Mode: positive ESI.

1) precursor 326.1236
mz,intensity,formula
55.0183,9,C3H3O+
96.0444,4,C5H6NO+
142.0502,5,C6H8NO3+
190.0865,8,C11H12NO2+
236.0918,100,C12H14NO4+
237.0955,15,
272.0914,7,C15H14NO4+
290.1023,40,C15H16NO5+
291.1064,9,
308.1131,8,C15H18NO6+
Likely formula C15H19NO7 ([M+H]+, ion C15H20NO7+). Confidence 0.72. RT = 106 s.
Chance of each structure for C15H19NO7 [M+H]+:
  O=C(O)C(Cc1ccccc1)N=CC1(O)OCC(O)C(O)C1O: 16%
  O=C(O)CCCC(NC(Cc1ccc(O)cc1)C(=O)O)C(=O)O: 3%
  none of these: 81%

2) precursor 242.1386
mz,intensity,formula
56.0500,14,C3H6N+
70.0654,10,C4H8N+
84.0809,9,C5H10N+
99.0441,7,C5H7O2+
100.0757,19,C5H10NO+
118.0864,100,C5H12NO2+
134.0966,26,C9H12N+
197.1289,17,
224.1647,7,
242.1386,76,C12H20NO4+ (precursor)
The ion is C12H20NO4+. Confidence 0.94. RT = 112 s

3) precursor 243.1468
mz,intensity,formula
71.0495,22,C4H7O+
81.0701,21,C6H9+
86.0966,55,C5H12N+
107.0856,23,C8H11+
118.0864,42,
121.0649,48,C8H9O+
123.0807,23,C8H11O+
125.0965,29,C8H13O+
143.1071,24,
243.1467,100,C13H20N2NaO+ (precursor)
Likely formula C13H20N2O ([M+Na]+, ion C13H20N2NaO+). Likely class: Benzene and substituted derivatives. This ion alone may not settle the call. Confidence 0.91. RT = 117 s

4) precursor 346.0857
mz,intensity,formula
135.0555,100,C7H7N2O+
136.0589,6,
150.0551,9,C8H8NO2+
153.0547,23,C8H9O3+
180.0657,6,C9H10NO3+
181.0737,9,
185.0811,69,
212.0378,61,C9H10NO3S+
313.1056,24,C16H15N3O4+•
346.0856,83,C16H16N3O4S+ (precursor)
Likely formula C16H15N3O4S ([M+H]+, ion C16H16N3O4S+). Likely class: Benzimidazoles. Confidence 0.98. RT = 127 s

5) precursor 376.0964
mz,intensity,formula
70.0655,8,C4H8N+
135.0682,10,
163.0630,8,
165.0660,100,C8H9N2O2+
168.0656,10,C8H10NO3+
181.0738,14,C9H11NO3+•
196.0305,32,
212.0379,45,C9H10NO3S+
343.1161,17,C17H17N3O5+•
376.0962,86,C17H18N3O5S+ (precursor)
Likely formula C17H17N3O5S ([M+H]+, ion C17H18N3O5S+). Likely class: Benzimidazoles. Confidence 0.92. RT = 131 s

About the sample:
Organism or sample type: Homo sapiens
Acquired on: Q Exactive
Study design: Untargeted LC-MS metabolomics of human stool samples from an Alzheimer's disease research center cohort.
This injection: material: stool
Title: U19 Stanford ADRC Samples
Repository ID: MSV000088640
